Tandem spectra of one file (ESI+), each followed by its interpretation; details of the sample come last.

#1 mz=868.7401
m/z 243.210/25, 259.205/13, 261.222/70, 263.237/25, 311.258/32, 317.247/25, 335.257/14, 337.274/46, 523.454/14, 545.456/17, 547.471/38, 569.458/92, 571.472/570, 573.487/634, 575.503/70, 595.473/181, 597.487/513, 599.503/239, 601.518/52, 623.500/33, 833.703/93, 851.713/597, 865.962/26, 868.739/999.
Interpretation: Level 3: TG 52:6 | C55H94O6 | [M+NH4]+. Elutes at 588 s.
Fragment ions: 261.222: C18H29O+; 263.237: C18H31O+; 311.258: C19H35O3+; 337.274: C21H37O3+; 547.471: C35H63O4+; 569.458: C37H61O4+; 571.472: C37H63O4+; 573.487: C37H65O4+; 575.503: C37H67O4+; 595.473: C39H63O4+; 597.487: C39H65O4+; 599.503: C39H67O4+; 601.518: C39H69O4+; 623.500: C41H67O4+; 833.703: C55H93O5+ (H2O + NH3 lost); 851.713: C55H95O6+ (NH3 lost); 868.739: precursor

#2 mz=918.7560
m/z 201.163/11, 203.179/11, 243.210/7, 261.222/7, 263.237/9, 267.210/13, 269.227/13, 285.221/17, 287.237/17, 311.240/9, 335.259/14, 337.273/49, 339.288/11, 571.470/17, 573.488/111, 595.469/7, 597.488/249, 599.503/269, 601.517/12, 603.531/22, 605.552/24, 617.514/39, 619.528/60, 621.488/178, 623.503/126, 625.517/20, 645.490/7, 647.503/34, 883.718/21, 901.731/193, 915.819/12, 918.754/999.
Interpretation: Level 3: TG 56:9 | C59H96O6 | [M+NH4]+. Elutes at 589 s.
Fragment ions: 203.179: C15H23+; 267.210: C20H27+; 269.227: C20H29+; 285.221: C20H29O+; 287.237: C20H31O+; 335.259: C21H35O3+; 337.273: C21H37O3+; 571.470: C37H63O4+; 573.488: C37H65O4+; 597.488: C39H65O4+; 599.503: C39H67O4+; 601.517: C39H69O4+; 603.531: C39H71O4+; 617.514: C39H69O5+; 619.528: C39H71O5+; 621.488: C41H65O4+; 623.503: C41H67O4+; 625.517: C41H69O4+; 647.503: C43H67O4+; 883.718: C59H95O5+ (H2O + NH3 lost); 901.731: C59H97O6+ (NH3 lost); 918.754: precursor

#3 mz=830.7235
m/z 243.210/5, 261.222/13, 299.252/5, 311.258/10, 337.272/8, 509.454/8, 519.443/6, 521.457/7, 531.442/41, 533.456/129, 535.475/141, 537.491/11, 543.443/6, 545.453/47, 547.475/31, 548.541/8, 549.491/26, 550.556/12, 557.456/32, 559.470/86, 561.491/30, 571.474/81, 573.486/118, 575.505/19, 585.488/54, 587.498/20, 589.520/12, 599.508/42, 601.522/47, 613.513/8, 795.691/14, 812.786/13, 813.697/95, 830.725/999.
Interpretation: The ion is C52H96NO6+. Class: Glycerolipids. Elutes at 590 s.
Fragment ions: 261.222: C18H29O+; 311.258: C19H35O3+; 337.272: C21H37O3+; 509.454: C32H61O4+; 521.457: C33H61O4+; 531.442: C34H59O4+; 533.456: C34H61O4+; 535.475: C34H63O4+; 545.453: C35H61O4+; 547.475: C35H63O4+; 548.541: C36H70NO2+; 550.556: C36H72NO2+; 557.456: C36H61O4+; 559.470: C36H63O4+; 561.491: C36H65O4+; 571.474: C37H63O4+; 573.486: C37H65O4+; 575.505: C37H67O4+; 585.488: C38H65O4+; 589.520: C38H69O4+; 601.522: C39H69O4+; 813.697: C52H93O6+ (NH3 lost); 830.725: precursor

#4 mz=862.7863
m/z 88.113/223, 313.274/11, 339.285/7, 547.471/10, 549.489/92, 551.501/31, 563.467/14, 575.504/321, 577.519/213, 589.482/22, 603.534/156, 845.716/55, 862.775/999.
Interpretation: The ion is C54H104NO6+. Class: Glycerolipids. Elutes at 590 s.
Fragment ions: 549.489: C35H65O4+; 551.501: C35H67O4+; 563.467: C35H63O5+; 575.504: C37H67O4+; 577.519: C37H69O4+; 603.534: C39H71O4+

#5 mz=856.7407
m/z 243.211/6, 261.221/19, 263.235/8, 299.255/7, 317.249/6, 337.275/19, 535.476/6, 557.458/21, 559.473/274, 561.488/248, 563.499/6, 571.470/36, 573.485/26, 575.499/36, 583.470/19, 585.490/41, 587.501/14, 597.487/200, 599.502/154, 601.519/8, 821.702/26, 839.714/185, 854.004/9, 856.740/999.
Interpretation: Lipid: TG 51:5 (C54H94O6, [M+NH4]+). Elutes at 592 s.
Fragment ions: 261.221: C18H29O+; 337.275: C21H37O3+; 557.458: C36H61O4+; 559.473: C36H63O4+; 561.488: C36H65O4+; 571.470: C37H63O4+; 573.485: C37H65O4+; 583.470: C38H63O4+; 585.490: C38H65O4+; 587.501: C38H67O4+; 597.487: C39H65O4+; 599.502: C39H67O4+; 821.702: C54H93O5+ (H2O + NH3 lost); 839.714: C54H95O6+ (NH3 lost); 856.740: precursor

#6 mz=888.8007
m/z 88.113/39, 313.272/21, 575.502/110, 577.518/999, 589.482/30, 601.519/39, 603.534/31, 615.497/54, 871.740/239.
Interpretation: C56H106NO6+; most likely C56H102O6 as [M+NH4]+. No structure assigned. Elutes at 596 s.
Fragment ions: 575.502: C37H67O4+; 577.518: C37H69O4+

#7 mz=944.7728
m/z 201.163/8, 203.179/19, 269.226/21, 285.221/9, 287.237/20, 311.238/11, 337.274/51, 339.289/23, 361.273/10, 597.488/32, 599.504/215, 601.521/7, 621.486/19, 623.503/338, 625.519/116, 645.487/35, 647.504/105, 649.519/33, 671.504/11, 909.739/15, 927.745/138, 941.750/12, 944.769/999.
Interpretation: triacylglycerol; TG 58:10; C61H98O6; [M+NH4]+. Elutes at 596 s.
Fragment ions: 203.179: C15H23+; 269.226: C20H29+; 287.237: C20H31O+; 337.274: C21H37O3+; 339.289: C21H39O3+; 597.488: C39H65O4+; 599.504: C39H67O4+; 621.486: C41H65O4+; 623.503: C41H67O4+; 625.519: C41H69O4+; 645.487: C43H65O4+; 647.504: C43H67O4+; 649.519: C43H69O4+; 927.745: C61H99O6+ (NH3 lost); 944.769: precursor

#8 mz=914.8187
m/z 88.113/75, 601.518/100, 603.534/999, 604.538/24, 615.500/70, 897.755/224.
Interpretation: C58H108NO6+; most likely C58H104O6 as [M+NH4]+. No structure assigned. Class: Glycerolipids. Elutes at 599 s.
Fragment ions: 601.518: C39H69O4+; 603.534: C39H71O4+; 615.500: C39H67O5+

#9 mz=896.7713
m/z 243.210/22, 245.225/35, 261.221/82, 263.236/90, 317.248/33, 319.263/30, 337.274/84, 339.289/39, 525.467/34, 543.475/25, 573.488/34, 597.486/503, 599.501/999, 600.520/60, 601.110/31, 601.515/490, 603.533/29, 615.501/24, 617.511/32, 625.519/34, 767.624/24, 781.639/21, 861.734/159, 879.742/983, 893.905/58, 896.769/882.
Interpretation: [M+NH4]+ of TG 54:6, C57H98O6 (rule-based lipid annotation). Elutes at 601 s.
Fragment ions: 261.221: C18H29O+; 263.236: C18H31O+; 337.274: C21H37O3+; 597.486: C39H65O4+; 599.501: C39H67O4+; 600.520: C35H70NO6+; 861.734: C57H97O5+ (H2O + NH3 lost); 879.742: C57H99O6+ (NH3 lost); 896.769: precursor

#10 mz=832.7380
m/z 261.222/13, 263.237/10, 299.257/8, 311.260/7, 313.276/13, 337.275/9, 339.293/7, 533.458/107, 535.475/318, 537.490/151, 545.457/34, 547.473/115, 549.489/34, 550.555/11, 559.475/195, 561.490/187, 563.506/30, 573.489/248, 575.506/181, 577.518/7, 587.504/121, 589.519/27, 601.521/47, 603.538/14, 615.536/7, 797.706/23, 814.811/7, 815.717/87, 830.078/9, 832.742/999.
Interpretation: [M+NH4]+ of TG 49:3, C52H94O6 (rule-based lipid annotation). Elutes at 603 s.
Fragment ions: 261.222: C18H29O+; 533.458: C34H61O4+; 537.490: C34H65O4+; 545.457: C35H61O4+; 547.473: C35H63O4+; 549.489: C35H65O4+; 559.475: C36H63O4+; 561.490: C36H65O4+; 563.506: C36H67O4+; 573.489: C37H65O4+; 575.506: C37H67O4+; 587.504: C38H67O4+; 589.519: C38H69O4+; 601.521: C39H69O4+; 797.706: C52H93O5+ (H2O + NH3 lost); 832.742: precursor

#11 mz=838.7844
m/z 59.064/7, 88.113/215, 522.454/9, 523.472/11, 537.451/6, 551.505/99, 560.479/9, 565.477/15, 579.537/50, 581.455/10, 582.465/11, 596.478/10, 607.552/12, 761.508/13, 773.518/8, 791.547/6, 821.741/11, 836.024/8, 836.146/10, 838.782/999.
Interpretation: The ion is C52H104NO6+. Class: Glycerolipids. Elutes at 603 s.
Fragment ions: 523.472: C33H63O4+; 551.505: C35H67O4+; 579.537: C37H71O4+; 838.782: precursor

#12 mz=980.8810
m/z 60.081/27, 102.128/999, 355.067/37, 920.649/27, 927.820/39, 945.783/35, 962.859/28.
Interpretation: No confident match or formula. Elutes at 607 s.

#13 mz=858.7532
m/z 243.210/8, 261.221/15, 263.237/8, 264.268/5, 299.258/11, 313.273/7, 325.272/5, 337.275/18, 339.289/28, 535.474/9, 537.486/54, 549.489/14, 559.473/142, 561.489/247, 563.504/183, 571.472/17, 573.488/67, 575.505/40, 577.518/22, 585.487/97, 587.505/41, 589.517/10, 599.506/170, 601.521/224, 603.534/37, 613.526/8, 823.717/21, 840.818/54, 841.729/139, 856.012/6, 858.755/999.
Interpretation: Level 3: TG 51:4 | C54H96O6 | [M+NH4]+. Elutes at 608 s.
Fragment ions: 261.221: C18H29O+; 299.258: C18H35O3+; 337.275: C21H37O3+; 339.289: C21H39O3+; 537.486: C34H65O4+; 549.489: C35H65O4+; 559.473: C36H63O4+; 561.489: C36H65O4+; 563.504: C36H67O4+; 571.472: C37H63O4+; 573.488: C37H65O4+; 575.505: C37H67O4+; 577.518: C37H69O4+; 585.487: C38H65O4+; 587.505: C38H67O4+; 589.517: C38H69O4+; 599.506: C39H67O4+; 601.521: C39H69O4+; 603.534: C39H71O4+; 823.717: C54H95O5+ (H2O + NH3 lost); 841.729: C54H97O6+ (NH3 lost); 858.755: precursor

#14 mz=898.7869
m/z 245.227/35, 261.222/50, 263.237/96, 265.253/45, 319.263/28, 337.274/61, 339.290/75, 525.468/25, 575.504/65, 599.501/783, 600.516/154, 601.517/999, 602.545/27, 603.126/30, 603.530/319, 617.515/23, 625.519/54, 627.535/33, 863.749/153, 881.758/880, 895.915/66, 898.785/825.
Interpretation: [M+NH4]+ of TG 54:5, C57H100O6 (rule-based lipid annotation). Elutes at 613 s.
Fragment ions: 261.222: C18H29O+; 263.237: C18H31O+; 265.253: C18H33O+; 337.274: C21H37O3+; 339.290: C21H39O3+; 575.504: C37H67O4+; 599.501: C39H67O4+; 600.516: C35H70NO6+; 601.517: C39H69O4+; 625.519: C41H69O4+; 863.749: C57H99O5+ (H2O + NH3 lost); 881.758: C57H101O6+ (NH3 lost); 898.785: precursor

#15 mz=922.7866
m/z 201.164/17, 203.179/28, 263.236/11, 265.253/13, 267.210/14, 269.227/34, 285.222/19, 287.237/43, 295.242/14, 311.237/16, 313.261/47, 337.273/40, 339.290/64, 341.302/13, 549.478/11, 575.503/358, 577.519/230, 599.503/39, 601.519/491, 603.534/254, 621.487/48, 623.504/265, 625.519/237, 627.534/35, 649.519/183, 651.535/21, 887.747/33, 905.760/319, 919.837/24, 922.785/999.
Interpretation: [M+NH4]+ of TG 56:7, C59H100O6 (rule-based lipid annotation). Elutes at 613 s.
Fragment ions: 203.179: C15H23+; 269.227: C20H29+; 287.237: C20H31O+; 337.273: C21H37O3+; 339.290: C21H39O3+; 575.503: C37H67O4+; 577.519: C37H69O4+; 599.503: C39H67O4+; 601.519: C39H69O4+; 603.534: C39H71O4+; 621.487: C41H65O4+; 623.504: C41H67O4+; 625.519: C41H69O4+; 627.534: C41H71O4+; 649.519: C43H69O4+; 651.535: C43H71O4+; 887.747: C59H99O5+ (H2O + NH3 lost); 905.760: C59H101O6+ (NH3 lost); 922.785: precursor

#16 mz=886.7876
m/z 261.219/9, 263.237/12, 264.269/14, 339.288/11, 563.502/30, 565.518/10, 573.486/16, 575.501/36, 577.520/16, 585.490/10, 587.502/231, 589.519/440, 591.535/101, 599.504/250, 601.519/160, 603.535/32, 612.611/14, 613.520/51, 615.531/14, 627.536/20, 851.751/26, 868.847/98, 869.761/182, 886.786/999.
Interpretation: Lipid: TG 53:4 (C56H100O6, [M+NH4]+). Elutes at 621 s.
Fragment ions: 563.502: C36H67O4+; 575.501: C37H67O4+; 587.502: C38H67O4+; 589.519: C38H69O4+; 591.535: C38H71O4+; 599.504: C39H67O4+; 601.519: C39H69O4+; 603.535: C39H71O4+; 613.520: C40H69O4+; 627.536: C41H71O4+; 851.751: C56H99O5+ (H2O + NH3 lost); 869.761: C56H101O6+ (NH3 lost); 886.786: precursor

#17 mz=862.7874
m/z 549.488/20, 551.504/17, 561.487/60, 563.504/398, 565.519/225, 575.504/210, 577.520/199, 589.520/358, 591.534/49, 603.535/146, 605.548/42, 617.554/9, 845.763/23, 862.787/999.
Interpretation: Level 3: TG 51:2 | C54H100O6 | [M+NH4]+. Only the total of carbons and double bonds is known. Elutes at 631 s.
Fragment ions: 549.488: C35H65O4+; 551.504: C35H67O4+; 561.487: C36H65O4+; 563.504: C36H67O4+; 565.519: C36H69O4+; 575.504: C37H67O4+; 577.520: C37H69O4+; 589.520: C38H69O4+; 591.534: C38H71O4+; 603.535: C39H71O4+; 605.548: C39H73O4+; 845.763: C54H101O6+ (NH3 lost); 862.787: precursor

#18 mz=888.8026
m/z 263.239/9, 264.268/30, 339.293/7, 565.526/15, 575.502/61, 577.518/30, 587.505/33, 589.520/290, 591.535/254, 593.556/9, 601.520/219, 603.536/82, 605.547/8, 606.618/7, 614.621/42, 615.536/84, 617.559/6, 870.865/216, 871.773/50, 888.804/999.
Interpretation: Level 3: TG 53:3 | C56H102O6 | [M+NH4]+. Elutes at 633 s.
Fragment ions: 264.268: C18H34N+; 575.502: C37H67O4+; 577.518: C37H69O4+; 587.505: C38H67O4+; 589.520: C38H69O4+; 591.535: C38H71O4+; 601.520: C39H69O4+; 603.536: C39H71O4+; 614.621: C42H80NO+; 615.536: C40H71O4+; 871.773: C56H103O6+ (NH3 lost); 888.804: precursor

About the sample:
Method: QTOF positive mode
Run type: pooled QC
Title: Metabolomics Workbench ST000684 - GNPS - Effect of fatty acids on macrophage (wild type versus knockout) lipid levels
